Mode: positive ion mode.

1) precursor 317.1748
moderate [10-30%]	93.070 [C7H9+]; 105.070 [C8H9+]; 107.086 [C8H11+]; 119.086 [C9H11+]; 145.101; 157.102; 159.117 [C12H15+]; 169.101 [C13H13+]; 171.117 [C13H15+]; 183.117 [C14H15+]; 187.112 [C13H15O+]; 197.132 [C15H17+]; 201.128 [C14H17O+]; 211.112 [C15H15O+]; 211.148 [C16H19+]; 215.107 [C14H15O2+]; 225.163; 229.123 [C15H17O2+ loss of C4H8O2]; 239.143 [C17H19O+ loss of C2H6O3]; 243.138 [C16H19O2+ loss of C3H6O2]; 253.159 [C18H21O+ loss of CH2O2 + H2O]; 257.117 [C16H17O3+ loss of C3H8O]; 257.154 [C17H21O2+ loss of C2H4O2]; 281.153; 285.149 [C18H21O3+ loss of CH4O]
intense [above 30% of base peak]	271.169 [C18H23O2+ loss of CH2O2]; 299.164 [C19H23O3+ loss of H2O]; 317.175 [precursor]
Composition C19H25O4+; not identified further. Estimated probability 1.00. Retention 8.9 min.

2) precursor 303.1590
moderate [10-30%]	95.086 [C7H11+]; 105.070 [C8H9+]; 107.086 [C8H11+]; 119.086 [C9H11+]; 121.101 [C9H13+]; 127.039 [C6H7O3+]; 133.101 [C10H13+]; 143.086 [C11H11+]; 145.101; 157.102; 159.117 [C12H15+]; 171.117 [C13H15+]; 173.132 [C13H17+]; 183.117 [C14H15+]; 197.133 [C15H17+]; 201.128 [C14H17O+]; 211.148 [C16H19+ loss of C2H4O4]; 217.123 [C14H17O2+ loss of C4H6O2]; 225.128 [C16H17O+ loss of C2H6O3]; 229.122 [C15H17O2+ loss of C3H6O2]; 239.143 [C17H19O+ loss of CH2O2 + H2O]
intense [above 30% of base peak]	215.143 [C15H19O+ loss of C3H4O3]; 243.138 [C16H19O2+ loss of C2H4O2]; 257.154 [C17H21O2+ loss of CH2O2]; 285.149 [C18H21O3+ loss of H2O]; 285.185; 286.137; 303.160 [precursor]
Composition C18H23O4+; not identified further. Estimated probability 1.00. Retention 8.8 min.

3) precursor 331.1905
moderate [10-30%]	93.070 [C7H9+]; 95.086 [C7H11+]; 107.086 [C8H11+]; 119.086 [C9H11+]; 121.102 [C9H13+]; 133.101 [C10H13+]; 145.102; 147.117 [C11H15+]; 157.101; 159.081 [C11H11O+]; 169.101 [C13H13+]; 171.117 [C13H15+]; 183.117 [C14H15+]; 211.113 [C15H15O+]; 225.164 [C17H21+]; 229.122 [C15H17O2+]; 253.159 [C18H21O+ loss of C2H6O3]; 257.154 [C17H21O2+ loss of C3H6O2]; 267.175 [C19H23O+ loss of CH2O2 + H2O]; 271.138; 277.216; 285.149 [C18H21O3+ loss of C2H6O]; 313.144
intense [above 30% of base peak]	271.169 [C18H23O2+ loss of C2H4O2]; 285.186 [C19H25O2+ loss of CH2O2]; 295.227; 313.181 [C20H25O3+ loss of H2O]; 331.191 [precursor]
Composition C20H27O4+; not identified further. Estimated probability 0.99. Retention 9.0 min.

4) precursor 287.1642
moderate [10-30%]	107.086 [C8H11+]; 133.101 [C10H13+]; 135.080 [C9H11O+]; 145.101; 149.096 [C10H13O+]; 157.101; 159.117 [C12H15+]; 171.080 [C12H11O+]; 171.116 [C13H15+]; 183.117 [C14H15+]; 185.097 [C13H13O+]; 185.132 [C14H17+]; 187.111 [C13H15O+]; 189.091 [C12H13O2+ loss of C6H10O]; 199.112 [C14H15O+ loss of C4H8O2]; 199.148 [C15H19+ loss of C3H4O3]; 209.133 [C16H17+ loss of C2H6O3]; 213.091 [C14H13O2+ loss of C4H10O]; 213.127; 227.107 [C15H15O2+ loss of C3H8O]; 229.121; 241.122 [C16H17O2+ loss of C2H6O]
intense [above 30% of base peak]	149.060 [C9H9O2+]; 173.096; 227.143 [C16H19O+ loss of C2H4O2]; 241.159 [C17H21O+ loss of CH2O2]; 269.154 [C18H21O2+ loss of H2O]; 287.164 [precursor]
Composition C18H23O3+; not identified further. Estimated probability 1.00. Retention 9.0 min.

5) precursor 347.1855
moderate [10-30%]	149.096 [C10H13O+]; 227.106 [C15H15O2+]
intense [above 30% of base peak]	95.086 [C7H11+]; 107.086 [C8H11+]; 119.086 [C9H11+]; 145.101; 157.101; 161.097 [C11H13O+]; 171.117 [C13H15+]; 173.096; 177.091 [C11H13O2+]; 205.086 [C12H13O3+]; 209.133 [C16H17+]; 213.128 [C15H17O+]; 227.143; 241.123 [C16H17O2+]; 247.096; 251.125; 255.139 [C17H19O2+ loss of C3H8O3]; 269.154 [C18H21O2+ loss of C2H6O3]; 279.121; 283.169 [C19H23O2+ loss of CH2O2 + H2O]; 287.164; 301.180 [C19H25O3+ loss of CH2O2]; 311.164; 315.160 [C19H23O4+ loss of CH4O]; 329.175 [C20H25O4+ loss of H2O]; 347.187 [precursor]
Composition C20H27O5+; not identified further. Estimated probability 1.00. Retention 9.0 min.

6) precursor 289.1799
moderate [10-30%]	107.086 [C8H11+]; 119.086 [C9H11+]; 121.102 [C9H13+]; 133.101 [C10H13+]; 143.086 [C11H11+]; 145.101; 157.102; 159.117 [C12H15+]; 161.096 [C11H13O+]; 169.101 [C13H13+]; 171.117 [C13H15+]; 173.096; 173.132 [C13H17+]; 183.117 [C14H15+]; 185.133 [C14H17+]; 187.111 [C13H15O+]; 201.127 [C14H17O+ loss of C4H8O2]; 211.113 [C15H15O+ loss of C3H10O2]; 213.127 [C15H17O+ loss of C3H8O2]; 215.106; 229.158; 231.138 [C15H19O2+ loss of C3H6O]; 243.138 [C16H19O2+ loss of C2H6O]; 243.175 [C17H23O+ loss of CH2O2]; 271.134
intense [above 30% of base peak]	229.122 [C15H17O2+ loss of C3H8O]; 271.170 [C18H23O2+ loss of H2O]; 289.180 [precursor]
Composition C18H25O3+; not identified further. Estimated probability 1.00. Retention 8.9 min.

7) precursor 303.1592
moderate [10-30%]	107.086 [C8H11+]; 119.086 [C9H11+]; 131.086 [C10H11+]; 133.102 [C10H13+]; 135.081 [C9H11O+]; 145.101; 157.101; 159.117 [C12H15+]; 173.096; 173.132 [C13H17+]; 183.117 [C14H15+]; 185.133 [C14H17+]; 187.113 [C13H15O+]; 201.128 [C14H17O+]; 211.149 [C16H19+ loss of C2H4O4]; 225.129 [C16H17O+ loss of C2H6O3]; 229.122 [C15H17O2+ loss of C3H6O2]; 229.159 [C16H21O+ loss of C2H2O3]; 239.143 [C17H19O+ loss of CH2O2 + H2O]; 243.102 [C15H15O3+ loss of C3H8O]; 267.139 [C18H19O2+ loss of 2 H2O]
intense [above 30% of base peak]	171.117 [C13H15+]; 197.133 [C15H17+]; 243.138 [C16H19O2+ loss of C2H4O2]; 257.154 [C17H21O2+ loss of CH2O2]; 285.149 [C18H21O3+ loss of H2O]; 285.185; 303.159 [precursor]
Composition C18H23O4+; not identified further. Estimated probability 1.00. Retention 9.1 min.

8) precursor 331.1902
moderate [10-30%]	119.086 [C9H11+]; 133.101 [C10H13+]; 145.102; 157.101; 169.101 [C13H13+]; 171.117 [C13H15+]; 173.096; 183.117 [C14H15+]; 187.112 [C13H15O+]; 197.096 [C14H13O+]; 197.133 [C15H17+]; 211.112 [C15H15O+]; 211.148 [C16H19+]; 213.127 [C15H17O+]; 225.128 [C16H17O+]; 239.143; 243.137; 253.159 [C18H21O+ loss of C2H6O3]; 257.154 [C17H21O2+ loss of C3H6O2]; 267.175 [C19H23O+ loss of CH2O2 + H2O]; 271.133 [C17H19O3+ loss of C3H8O]; 271.169; 285.149 [C18H21O3+ loss of C2H6O]; 295.170 [C20H23O2+ loss of 2 H2O]; 313.144
intense [above 30% of base peak]	285.185 [C19H25O2+ loss of CH2O2]; 313.180 [C20H25O3+ loss of H2O]; 331.191 [precursor]
Composition C20H27O4+; not identified further. Estimated probability 0.98. Retention 8.7 min.

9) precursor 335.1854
intense [above 30% of base peak]	93.071 [C7H9+]; 95.086 [C7H11+]; 107.086 [C8H11+]; 109.065 [C7H9O+]; 119.086 [C9H11+]; 121.101 [C9H13+]; 131.086 [C10H11+]; 133.101 [C10H13+]; 145.101; 157.101; 159.117 [C12H15+]; 173.133 [C13H17+]; 187.112 [C13H15O+]; 201.091 [C13H13O2+]; 201.127 [C14H17O+]; 215.107 [C14H15O2+]; 215.143 [C15H19O+]; 229.123 [C15H17O2+]; 243.138 [C16H19O2+ loss of C3H8O3]; 257.118 [C16H17O3+ loss of C3H10O2]; 257.153; 271.170 [C18H23O2+ loss of CH2O2 + H2O]; 275.058; 289.180 [C18H25O3+ loss of CH2O2]; 299.164 [C19H23O3+ loss of 2 H2O]; 303.159; 317.175 [C19H25O4+ loss of H2O]; 335.185 [precursor]
Composition C19H27O5+; not identified further. Estimated probability 1.00. Retention 9.0 min.

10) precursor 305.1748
moderate [10-30%]	107.086 [C8H11+]; 119.086 [C9H11+]; 133.101 [C10H13+]; 145.101; 159.117 [C12H15+]; 161.096 [C11H13O+]; 175.112 [C12H15O+]; 185.097 [C13H13O+]; 185.133 [C14H17+]; 199.112 [C14H15O+]; 199.148 [C15H19+]; 203.106 [C13H15O2+]; 213.091; 217.123 [C14H17O2+ loss of C4H8O2]; 227.107 [C15H15O2+ loss of C3H10O2]; 231.138 [C15H19O2+ loss of C3H6O2]; 241.159 [C17H21O+ loss of CH2O2 + H2O]; 245.117; 259.133; 269.154 [C18H21O2+ loss of 2 H2O]; 287.129
intense [above 30% of base peak]	157.101; 171.117 [C13H15+]; 227.143; 245.153; 259.170 [C17H23O2+ loss of CH2O2]; 287.165 [C18H23O3+ loss of H2O]; 305.175 [precursor]
Composition C18H25O4+; not identified further. Estimated probability 1.00. Retention 8.8 min.

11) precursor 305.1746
moderate [10-30%]	105.070 [C8H9+]; 107.086 [C8H11+]; 119.086 [C9H11+]; 121.101 [C9H13+]; 133.101 [C10H13+]; 143.086 [C11H11+]; 159.117 [C12H15+]; 161.096 [C11H13O+]; 171.117 [C13H15+]; 173.133 [C13H17+]; 185.132 [C14H17+]; 187.112 [C13H15O+]; 199.112 [C14H15O+]; 199.148 [C15H19+]; 203.107 [C13H15O2+]; 227.107 [C15H15O2+ loss of C3H10O2]; 227.143; 231.102 [C14H15O3+ loss of C4H10O]; 231.139 [C15H19O2+ loss of C3H6O2]; 241.159 [C17H21O+ loss of CH2O2 + H2O]; 269.154 [C18H21O2+ loss of 2 H2O]; 287.129
intense [above 30% of base peak]	157.101; 245.117; 245.154 [C16H21O2+ loss of C2H4O2]; 259.169 [C17H23O2+ loss of CH2O2]; 287.165 [C18H23O3+ loss of H2O]; 305.175 [precursor]
Composition C18H25O4+; not identified further. Estimated probability 1.00. Retention 8.9 min.

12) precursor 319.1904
moderate [10-30%]	95.086 [C7H11+]; 121.065 [C8H9O+]; 173.097; 241.159 [C17H21O+ loss of C2H6O3]; 283.170 [C19H23O2+ loss of 2 H2O]; 287.165 [C18H23O3+ loss of CH4O]
intense [above 30% of base peak]	107.086 [C8H11+]; 119.086 [C9H11+]; 121.101 [C9H13+]; 145.101; 157.101; 159.117 [C12H15+]; 171.117 [C13H15+]; 173.132 [C13H17+]; 185.132 [C14H17+]; 199.112 [C14H15O+]; 203.107 [C13H15O2+]; 213.128 [C15H17O+]; 217.122 [C14H17O2+]; 227.142; 241.122 [C16H17O2+ loss of C3H10O2]; 259.133; 259.170 [C17H23O2+ loss of C2H4O2]; 273.149 [C17H21O3+ loss of C2H6O]; 273.185 [C18H25O2+ loss of CH2O2]; 301.144; 301.181 [C19H25O3+ loss of H2O]; 319.191 [precursor]
Composition C19H27O4+; not identified further. Estimated probability 1.00. Retention 9.0 min.

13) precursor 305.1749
moderate [10-30%]	107.086 [C8H11+]; 109.065 [C7H9O+]; 119.086 [C9H11+]; 121.102 [C9H13+]; 133.101 [C10H13+]; 145.101; 161.096 [C11H13O+]; 167.107 [C10H15O2+]; 175.112 [C12H15O+]; 199.112 [C14H15O+]; 199.149 [C15H19+]; 213.127 [C15H17O+ loss of C3H8O3]; 217.123 [C14H17O2+ loss of C4H8O2]; 227.108 [C15H15O2+ loss of C3H10O2]; 227.143 [C16H19O+ loss of C2H6O3]; 241.159 [C17H21O+ loss of CH2O2 + H2O]; 245.117; 269.154 [C18H21O2+ loss of 2 H2O]; 288.168
intense [above 30% of base peak]	151.076 [C9H11O2+]; 157.101; 159.117 [C12H15+]; 171.117 [C13H15+]; 179.070 [C10H11O3+]; 245.154 [C16H21O2+ loss of C2H4O2]; 259.170 [C17H23O2+ loss of CH2O2]; 287.165 [C18H23O3+ loss of H2O]; 305.176 [precursor]
Composition C18H25O4+; not identified further. Estimated probability 1.00. Retention 9.0 min.

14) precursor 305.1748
moderate [10-30%]	109.065 [C7H9O+]; 121.102 [C9H13+]; 133.101 [C10H13+]; 145.102; 151.075 [C9H11O2+]; 157.101; 159.117 [C12H15+]; 161.096 [C11H13O+]; 171.117 [C13H15+]; 185.096 [C13H13O+]; 185.133 [C14H17+]; 187.112 [C13H15O+]; 199.112 [C14H15O+]; 199.148 [C15H19+]; 203.106; 213.128 [C15H17O+ loss of C3H8O3]; 217.122 [C14H17O2+ loss of C4H8O2]; 227.107 [C15H15O2+ loss of C3H10O2]; 227.143; 231.138 [C15H19O2+ loss of C3H6O2]; 241.158 [C17H21O+ loss of CH2O2 + H2O]; 259.134 [C16H19O3+ loss of C2H6O]; 269.154 [C18H21O2+ loss of 2 H2O]
intense [above 30% of base peak]	245.117; 245.154 [C16H21O2+ loss of C2H4O2]; 259.169; 287.164 [C18H23O3+ loss of H2O]; 305.175 [precursor]
Composition C18H25O4+; not identified further. Estimated probability 1.00. Retention 8.7 min.

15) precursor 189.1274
faint [below 10%]	81.070 [C6H9+]; 83.050 [C5H7O+]; 91.055 [C7H7+ loss of C6H10O]; 93.070 [C7H9+ loss of C6H8O]; 105.070 [C8H9+ loss of C5H8O]; 106.905; 107.086 [C8H11+ loss of C5H6O]; 109.065 [C7H9O+ loss of C6H8]; 119.086 [C9H11+ loss of C4H6O]; 121.101 [C9H13+ loss of C4H4O]; 128.062 [C10H8+•]; 129.070 [C10H9+ loss of C3H8O]; 131.086 [C10H11+ loss of C3H6O]; 133.101 [C10H13+ loss of C3H4O]; 135.081 [C9H11O+ loss of C4H6]; 143.086 [C11H11+ loss of C2H6O]; 145.101; 147.081 [C10H11O+ loss of C3H6]; 147.117 [C11H15+ loss of C2H2O]; 156.094 [C12H12+•]; 159.081 [C11H11O+ loss of C2H6]; 160.089 [C11H12O+•]; 161.133 [C12H17+ loss of CO]; 171.081; 171.117 [C13H15+ loss of H2O]
moderate [10-30%]	161.096 [C11H13O+ loss of C2H4]; 174.104 [C12H14O+•]
intense [above 30% of base peak]	189.127 [precursor]
Composition C13H17O+; not identified further. Estimated probability 1.00. Retention 9.0 min.

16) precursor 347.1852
moderate [10-30%]	107.086 [C8H11+]; 131.086 [C10H11+]; 133.101 [C10H13+]; 145.101; 159.080 [C11H11O+]; 159.117 [C12H15+]; 161.096 [C11H13O+]; 171.117 [C13H15+]; 173.096; 173.133 [C13H17+]; 227.107 [C15H15O2+]; 241.158; 255.138 [C17H19O2+ loss of C3H8O3]; 255.174; 287.128 [C17H19O4+ loss of C3H8O]; 315.160 [C19H23O4+ loss of CH4O]
intense [above 30% of base peak]	119.086 [C9H11+]; 157.101; 199.112 [C14H15O+]; 213.127 [C15H17O+]; 227.143 [C16H19O+]; 269.154 [C18H21O2+ loss of C2H6O3]; 283.170 [C19H23O2+ loss of CH2O2 + H2O]; 287.165 [C18H23O3+ loss of C2H4O2]; 301.181 [C19H25O3+ loss of CH2O2]; 311.164; 329.175 [C20H25O4+ loss of H2O]; 347.186 [precursor]
Composition C20H27O5+; not identified further. Estimated probability 1.00. Retention 8.9 min.

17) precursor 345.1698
moderate [10-30%]	105.070 [C8H9+]; 119.086 [C9H11+]; 121.101 [C9H13+]; 133.101 [C10H13+]; 145.101; 157.101; 159.080 [C11H11O+]; 159.117 [C12H15+]; 161.096 [C11H13O+]; 169.101 [C13H13+]; 173.096; 183.116 [C14H15+]; 185.133 [C14H17+]; 197.133 [C15H17+]; 211.112 [C15H15O+]; 211.147; 239.143 [C17H19O+]; 253.123 [C17H17O2+ loss of C3H8O3]; 267.139 [C18H19O2+ loss of C2H6O3]; 281.154 [C19H21O2+ loss of CH2O2 + H2O]; 299.200; 313.145 [C19H21O4+ loss of CH4O]
intense [above 30% of base peak]	225.128 [C16H17O+]; 285.149 [C18H21O3+ loss of C2H4O2]; 299.165 [C19H23O3+ loss of CH2O2]; 327.159 [C20H23O4+ loss of H2O]; 327.196; 345.169 [precursor]
Composition C20H25O5+; not identified further. Estimated probability 1.00. Retention 8.7 min.

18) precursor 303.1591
moderate [10-30%]	105.070 [C8H9+]; 109.065 [C7H9O+]; 119.086 [C9H11+]; 131.086 [C10H11+]; 145.101; 157.101; 159.117 [C12H15+]; 171.117 [C13H15+]; 173.096; 175.112 [C12H15O+]; 177.091 [C11H13O2+]; 183.117 [C14H15+]; 187.112 [C13H15O+]; 197.132 [C15H17+]; 201.091; 201.128 [C14H17O+]; 211.148 [C16H19+ loss of C2H4O4]; 215.107 [C14H15O2+ loss of C4H8O2]; 215.143; 225.128 [C16H17O+ loss of C2H6O3]; 229.122 [C15H17O2+ loss of C3H6O2]; 261.149 [C16H21O3+ loss of C2H2O]
intense [above 30% of base peak]	133.101 [C10H13+]; 243.138 [C16H19O2+ loss of C2H4O2]; 257.154 [C17H21O2+ loss of CH2O2]; 285.149 [C18H21O3+ loss of H2O]; 285.185; 303.160 [precursor]
Composition C18H23O4+; not identified further. Estimated probability 1.00. Retention 8.9 min.

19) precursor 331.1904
moderate [10-30%]	95.086 [C7H11+]; 107.086 [C8H11+]; 119.086 [C9H11+]; 145.101; 157.102; 159.117 [C12H15+]; 173.096; 183.117 [C14H15+]; 187.112 [C13H15O+]; 197.133 [C15H17+]; 199.113 [C14H15O+]; 211.112 [C15H15O+]; 211.148; 229.122; 243.138 [C16H19O2+ loss of C4H8O2]; 253.122; 253.159 [C18H21O+ loss of C2H6O3]; 267.175 [C19H23O+ loss of CH2O2 + H2O]; 285.149 [C18H21O3+ loss of C2H6O]; 295.170 [C20H23O2+ loss of 2 H2O]
intense [above 30% of base peak]	171.117 [C13H15+]; 225.127 [C16H17O+]; 271.134 [C17H19O3+ loss of C3H8O]; 271.168; 285.185 [C19H25O2+ loss of CH2O2]; 313.144; 313.181 [C20H25O3+ loss of H2O]; 331.191 [precursor]
Composition C20H27O4+; not identified further. Estimated probability 1.00. Retention 8.8 min.

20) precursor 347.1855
moderate [10-30%]	107.086 [C8H11+]; 109.065 [C7H9O+]; 119.086 [C9H11+]; 145.101; 157.101; 159.117 [C12H15+]; 171.117 [C13H15+]; 185.096 [C13H13O+]; 185.133 [C14H17+]; 199.113 [C14H15O+]; 213.127; 227.143 [C16H19O+]; 241.122 [C16H17O2+]; 241.159 [C17H21O+]; 255.102; 255.138 [C17H19O2+ loss of C3H8O3]; 273.113 [C16H17O4+ loss of C4H10O]; 287.164 [C18H23O3+ loss of C2H4O2]
intense [above 30% of base peak]	213.091 [C14H13O2+]; 227.107 [C15H15O2+]; 269.154 [C18H21O2+ loss of C2H6O3]; 283.170 [C19H23O2+ loss of CH2O2 + H2O]; 287.129 [C17H19O4+ loss of C3H8O]; 301.181 [C19H25O3+ loss of CH2O2]; 311.164 [C20H23O3+ loss of 2 H2O]; 315.160 [C19H23O4+ loss of CH4O]; 329.175 [C20H25O4+ loss of H2O]; 347.186 [precursor]
Composition C20H27O5+; not identified further. Estimated probability 1.00. Retention 8.8 min.

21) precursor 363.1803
intense [above 30% of base peak]	107.086 [C8H11+]; 119.086 [C9H11+]; 133.102 [C10H13+]; 145.101; 147.081 [C10H11O+]; 157.101; 159.117 [C12H15+]; 161.096 [C11H13O+]; 171.117 [C13H15+]; 175.111; 187.112 [C13H15O+]; 211.148 [C16H19+]; 225.128 [C16H17O+]; 243.139 [C16H19O2+]; 257.154 [C17H21O2+]; 267.138 [C18H19O2+ loss of C2H8O4]; 271.133 [C17H19O3+ loss of C3H8O3]; 271.168; 285.149 [C18H21O3+ loss of C2H6O3]; 285.184; 299.164 [C19H23O3+ loss of CH2O2 + H2O]; 303.159 [C18H23O4+ loss of C2H4O2]; 313.144 [C19H21O4+ loss of CH6O2]; 317.176 [C19H25O4+ loss of CH2O2]; 327.159 [C20H23O4+ loss of 2 H2O]; 345.170 [C20H25O5+ loss of H2O]; 345.208; 363.180 [precursor]
C20H27O6+; most likely C20H26O6 as [M+H]+. No structure assigned. Estimated probability 0.85. Retention 8.8 min.

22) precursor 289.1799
faint [below 10%]	109.065 [C7H9O+]; 133.101 [C10H13+]; 147.081 [C10H11O+]; 151.076 [C9H11O2+]; 157.101; 159.117 [C12H15+]; 177.091 [C11H13O2+]; 201.127 [C14H17O+ loss of C4H8O2]; 211.113 [C15H15O+ loss of C3H10O2]; 213.128 [C15H17O+ loss of C3H8O2]
moderate [10-30%]	107.086 [C8H11+]; 121.101 [C9H13+]; 145.101; 149.096 [C10H13O+]; 171.117 [C13H15+]; 173.097; 183.117 [C14H15+]; 187.112 [C13H15O+]; 189.128 [C13H17O+]; 191.107 [C12H15O2+ loss of C6H10O]; 215.106 [C14H15O2+ loss of C4H10O]; 229.123 [C15H17O2+ loss of C3H8O]; 229.158 [C16H21O+ loss of C2H4O2]; 243.138 [C16H19O2+ loss of C2H6O]; 243.175 [C17H23O+ loss of CH2O2]
intense [above 30% of base peak]	149.060 [C9H9O2+]; 271.169 [C18H23O2+ loss of H2O]; 289.180 [precursor]
Composition C18H25O3+; not identified further. Estimated probability 1.00. Retention 9.0 min.

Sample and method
Source given for the study: environmental samples
MS platform: Q Exactive
Preparation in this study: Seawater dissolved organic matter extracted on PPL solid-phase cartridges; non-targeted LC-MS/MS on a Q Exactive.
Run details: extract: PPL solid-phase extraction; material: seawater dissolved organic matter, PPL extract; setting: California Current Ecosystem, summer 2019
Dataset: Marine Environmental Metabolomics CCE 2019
